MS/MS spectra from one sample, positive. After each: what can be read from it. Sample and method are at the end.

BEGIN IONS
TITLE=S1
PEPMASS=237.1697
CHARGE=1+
103.075 100 C5H11O2+ (loss of C6H14O3)
117.091 26 C6H13O2+ (loss of C5H12O3)
161.117 12 C8H17O3+ (loss of C3H8O2)
237.170 11 C11H25O5+ (precursor)
101.060 5 C5H9O2+ (loss of C6H16O3)
121.086 5 C5H13O3+ (loss of C6H12O2)
179.128 4
END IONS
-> Ion formula C11H25O5+; adduct and structure open. Class: Organooxygen compounds. Retention time: 3.9 min.

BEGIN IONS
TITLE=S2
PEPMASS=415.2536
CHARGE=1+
89.060 100 C4H9O2+
133.086 61 C6H13O3+
177.112 12 C8H17O4+
87.044 6 C4H7O2+
END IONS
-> C18H38O10, [M+H]+: Nonaethylene glycol or an isomer (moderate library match). OCCOCCOCCOCCOCCOCCOCCOCCOCCO. Retention time: 3.9 min.

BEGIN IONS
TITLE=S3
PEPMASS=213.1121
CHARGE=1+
109.065 100 C7H9O+ (loss of C4H8O3)
107.086 47 C8H11+ (loss of C3H6O4)
153.091 31 C9H13O2+ (loss of C2H4O2)
177.091 24 C11H13O2+ (loss of 2 H2O)
93.070 18 C7H9+ (loss of C4H8O4)
149.096 17 C10H13O+ (loss of CH2O2 + H2O)
135.080 16 C9H11O+ (loss of C2H6O3)
137.060 10 C8H9O2+ (loss of C3H8O2)
195.102 9 C11H15O3+ (loss of H2O)
167.107 6 C10H15O2+ (loss of CH2O2)
213.113 5 C11H17O4+ (precursor)
125.096 4
91.054 3
END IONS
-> Ion formula C11H17O4+; adduct and structure open. Retention time: 3.9 min.

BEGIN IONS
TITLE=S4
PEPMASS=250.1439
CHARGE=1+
250.144 100 C14H20NO3+ (precursor)
150.091 38 C9H12NO+ (loss of C5H8O2)
102.055 8 C4H8NO2+ (loss of C10H12O)
101.060 7 C5H9O2+ (loss of C9H11NO)
131.070 3 C6H11O3+ (loss of C8H9N)
232.134 3 C14H18NO2+ (loss of H2O)
232.006 2
232.096 2
83.049 1
158.060 1
END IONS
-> Ion formula C14H20NO3+; adduct and structure open. Retention time: 4.0 min.

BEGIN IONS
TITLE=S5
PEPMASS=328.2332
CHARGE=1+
89.060 100 C4H9O2+
133.086 77 C6H13O3+ (loss of C8H21NO4)
311.206 32 C14H31O7+ (loss of NH3)
103.075 21 C5H11O2+
147.102 15 C7H15O3+ (loss of C7H19NO4)
191.128 10
177.112 9 C8H17O4+ (loss of C6H17NO3)
253.165 6 C11H25O6+ (loss of C3H9NO)
87.044 6 C4H7O2+
195.123 5 C8H19O5+ (loss of C6H15NO2)
293.102 5
151.097 4 C6H15O4+ (loss of C8H19NO3)
209.138 3
311.114 3
75.044 3
END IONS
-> Ion C14H34NO7+, likely [M+NH4]+ of C14H30O7; structure open. Class: Organooxygen compounds. Retention time: 4.0 min.
Ranked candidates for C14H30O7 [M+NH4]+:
  OCCCOCCOCCOCCOCCOCCCO (10%)
  OCCCOCCCOCCOCCOCCOCCO (in silico) (5%)
  CC(O)COC(C)COCCOCCOCCOCCO (in silico) (4%)
  not listed (81%)

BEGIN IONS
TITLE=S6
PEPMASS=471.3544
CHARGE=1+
471.354 100 C24H47N4O5+ (precursor)
100.112 19 C6H14N+
209.165 13 C12H21N2O+
210.149 13 C12H20NO2+
453.344 8 C24H45N4O4+ (loss of H2O)
228.160 7 C12H22NO3+
227.175 7 C12H23N2O2+
76.094 6
114.091 5 C6H12NO+
245.186 4 C12H25N2O3+
358.270 4 C18H36N3O4+ (loss of C6H11NO)
182.154 3 C11H20NO+
343.306 3 C18H39N4O2+ (loss of C6H8O3)
91.113 2
389.122 2
90.110 2
144.102 2 C7H14NO2+
435.333 2 C24H43N4O3+ (loss of 2 H2O)
75.091 2 C3H11N2+
341.244 2 C18H33N2O4+ (loss of C6H14N2O)
337.213 2
194.096 2 C14H12N+
390.122 2
322.247 1
111.044 1 C6H7O2+
340.261 1
371.152 1
175.114 1
199.074 1
128.071 1 C6H10NO2+
89.107 1 C4H13N2+
109.065 1 C7H9O+
166.174 1
191.106 1 C12H15O2+
113.877 1
END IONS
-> Ion C24H47N4O5+, likely [M+H]+ of C24H46N4O5; structure open. Class: Fatty Acyls. Retention time: 4.0 min.

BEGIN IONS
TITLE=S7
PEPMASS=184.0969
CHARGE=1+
124.076 100 C7H10NO+ (loss of C2H4O2)
184.097 57 C9H14NO3+ (precursor)
166.086 28 C9H12NO2+ (loss of H2O)
138.091 24 C8H12NO+ (loss of CH2O2)
110.060 5 C6H8NO+ (loss of C3H6O2)
122.096 4
END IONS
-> Ion C9H14NO3+, likely [M+H]+ of C9H13NO3; structure open. Retention time: 4.1 min.
Ranked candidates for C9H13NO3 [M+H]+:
  CC1(C)OC(=O)C2C(=O)NCCC21 (7%)
  O=C(O)CC12CCCN1C(=O)CC2 (in silico) (4%)
  not listed (89%)

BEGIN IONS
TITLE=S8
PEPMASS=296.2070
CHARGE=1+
101.060 100 C5H9O2+ (loss of C8H21NO4)
115.075 27 C6H11O2+ (loss of C7H19NO4)
117.055 24 C5H9O3+ (loss of C8H21NO3)
103.075 16 C5H11O2+ (loss of C8H19NO4)
89.060 9 C4H9O2+
251.149 8 C11H23O6+ (loss of C2H7N)
278.107 7
97.065 7 C6H9O+ (loss of C7H21NO5)
117.091 6 C6H13O2+ (loss of C7H17NO4)
278.139 6
90.110 5
261.169 5 C13H25O5+ (loss of H2O + NH3)
145.086 4
138.092 4
232.098 4
91.113 3
279.124 3
END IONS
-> Ion C13H30NO6+, likely [M+NH4]+ of C13H26O6; structure open. Retention time: 4.1 min.

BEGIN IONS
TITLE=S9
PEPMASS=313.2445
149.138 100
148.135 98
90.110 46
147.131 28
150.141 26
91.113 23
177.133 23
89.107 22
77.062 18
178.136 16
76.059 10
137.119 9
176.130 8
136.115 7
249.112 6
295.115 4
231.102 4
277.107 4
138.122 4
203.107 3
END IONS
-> Unassigned. Retention time: 4.1 min.

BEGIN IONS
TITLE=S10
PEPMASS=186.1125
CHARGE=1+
109.065 100 C7H9O+ (loss of C2H7NO2)
169.086 20 C9H13O3+ (loss of NH3)
123.080 19 C8H11O+ (loss of CH5NO2)
81.070 13 C6H9+ (loss of C3H7NO3)
111.044 8 C6H7O2+ (loss of C3H9NO)
END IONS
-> Ion formula C9H16NO3+; adduct and structure open. Retention time: 4.2 min.

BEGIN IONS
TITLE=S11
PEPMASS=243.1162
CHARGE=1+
211.090 100 C10H15N2OS+ (loss of CH4O)
225.106 82 C11H17N2OS+ (loss of H2O)
243.117 45 C11H19N2O2S+ (precursor)
182.092 7
167.070 7
136.086 7
183.095 6 C9H15N2S+ (loss of C2H4O2)
179.107 5 C11H15O2+ (loss of H4N2S)
97.065 5 C6H9O+ (loss of C5H10N2OS)
123.080 4
121.065 4
137.088 3
93.070 3
END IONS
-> Ion C11H19N2O2S+, likely [M+H]+ of C11H18N2O2S; structure open. Retention time: 4.2 min.

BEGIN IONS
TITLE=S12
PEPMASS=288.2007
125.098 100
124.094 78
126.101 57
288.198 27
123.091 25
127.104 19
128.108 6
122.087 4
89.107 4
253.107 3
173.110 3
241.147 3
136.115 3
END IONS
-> No annotation. Retention time: 4.2 min.

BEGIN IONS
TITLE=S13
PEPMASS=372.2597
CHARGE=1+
89.060 100 C4H9O2+
133.086 56 C6H13O3+
147.102 22 C7H15O3+
355.233 19 C16H35O8+ (loss of NH3)
103.075 17 C5H11O2+
337.128 13
177.112 12 C8H17O4+ (loss of C8H21NO4)
291.123 9
319.118 9
191.127 8 C9H19O4+ (loss of C7H19NO4)
239.149 8 C10H23O6+ (loss of C6H15NO2)
355.139 8
87.044 7 C4H7O2+
309.133 6
90.110 6
101.060 5 C5H9O2+
91.113 4
245.118 4
263.128 4
273.112 4
107.070 3
337.165 3
253.165 3
297.191 3
195.123 3
319.155 3
END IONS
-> Ion C16H38NO8+, likely [M+NH4]+ of C16H34O8; structure open. Class: Organooxygen compounds. Retention time: 4.3 min.

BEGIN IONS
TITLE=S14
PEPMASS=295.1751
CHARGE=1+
117.055 100 C5H9O3+ (loss of C8H18O4)
89.060 20 C4H9O2+
103.075 11 C5H11O2+ (loss of C8H16O5)
277.102 10
131.070 9 C6H11O3+ (loss of C7H16O4)
147.101 8 C7H15O3+ (loss of C6H12O4)
91.113 8
237.110 8
231.101 6
249.109 5
203.107 5
189.091 4
90.110 4
278.139 4
159.117 4
207.100 4
179.068 3
161.096 3
175.112 3
231.138 3
END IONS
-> Ion C13H27O7+, likely [M+H]+ of C13H26O7; structure open. Retention time: 4.3 min.
Ranked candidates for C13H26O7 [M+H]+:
  CCOCCOCCOCCOCCOCC(=O)OC (27%)
  not listed (73%)

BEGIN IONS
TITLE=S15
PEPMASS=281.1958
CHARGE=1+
89.060 100 C4H9O2+ (loss of C9H20O4)
103.075 72 C5H11O2+ (loss of C8H18O4)
147.102 52 C7H15O3+ (loss of C6H14O3)
101.060 14 C5H9O2+ (loss of C8H20O4)
117.091 10 C6H13O2+ (loss of C7H16O4)
107.070 8 C4H11O3+ (loss of C9H18O3)
161.117 6 C8H17O3+ (loss of C5H12O3)
87.044 6 C4H7O2+ (loss of C9H22O4)
263.135 4
165.112 3
121.084 3
205.144 3
245.115 3
END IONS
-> Ion C13H29O6+, likely [M+H]+ of C13H28O6; structure open. Class: Organooxygen compounds. Retention time: 4.3 min.

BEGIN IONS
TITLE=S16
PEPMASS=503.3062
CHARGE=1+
89.060 100 C4H9O2+ (*CCOCCO)
133.086 60 C6H13O3+ (*CCOCCOCCO)
177.112 11 C8H17O4+ (*CCOCCOCCOCCO)
87.044 8 C4H7O2+
91.113 3
90.110 3
END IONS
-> [M+H]+, C22H46O12, C(COCCOCCOCCOCCOCCOCCO)OCCOCCOCCOCCO, undecaethylene glycol [level 2]. Retention time: 4.3 min.

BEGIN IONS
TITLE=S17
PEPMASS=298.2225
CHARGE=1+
89.060 100 C4H9O2+
147.102 49 C7H15O3+ (loss of C6H17NO3)
103.075 47 C5H11O2+ (loss of C8H21NO4)
281.196 30 C13H29O6+ (loss of NH3)
161.117 11 C8H17O3+ (loss of C5H15NO3)
205.143 8 C10H21O4+ (loss of C3H11NO2)
117.091 7 C6H13O2+ (loss of C7H19NO4)
263.126 7
101.060 6 C5H9O2+ (loss of C8H23NO4)
87.044 6 C4H7O2+
281.140 5
107.070 5 C4H11O3+ (loss of C9H21NO3)
280.120 5
217.123 4
263.091 3
281.102 3
161.096 3
END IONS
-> Ion C13H32NO6+, likely [M+NH4]+ of C13H28O6; structure open. Class: Organooxygen compounds. Retention time: 4.3 min.
Ranked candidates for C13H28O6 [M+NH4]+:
  OCCCOCCCOCCCOCCOCCO (in silico) (9%)
  OCCCOCC(COCCCO)COCCCO (3%)
  COCCOCCCOCCOCCOCCOC (in silico) (3%)
  OCCCOCCCOCCOCCOCCCO (in silico) (3%)
  not listed (82%)

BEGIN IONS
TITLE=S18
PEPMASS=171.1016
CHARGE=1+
111.080 100 C7H11O+ (loss of C2H4O2)
125.096 86 C8H13O+ (loss of CH2O2)
83.086 50 C6H11+ (loss of C3H4O3)
107.086 31 C8H11+ (loss of CH2O2 + H2O)
93.070 29 C7H9+ (loss of C2H6O3)
153.091 19 C9H13O2+ (loss of H2O)
148.018 10
97.008 9
130.008 5
120.024 4
END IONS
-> Ion formula C9H15O3+; adduct and structure open. Retention time: 4.3 min.

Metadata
Source given for the study: environmental samples
MS platform: Q Exactive
Study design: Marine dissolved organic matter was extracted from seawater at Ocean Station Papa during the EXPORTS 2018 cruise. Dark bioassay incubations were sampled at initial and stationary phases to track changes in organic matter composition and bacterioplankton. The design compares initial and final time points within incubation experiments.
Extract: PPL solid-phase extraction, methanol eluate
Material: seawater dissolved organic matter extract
Time: initial
Setting: dark incubation experiment
Data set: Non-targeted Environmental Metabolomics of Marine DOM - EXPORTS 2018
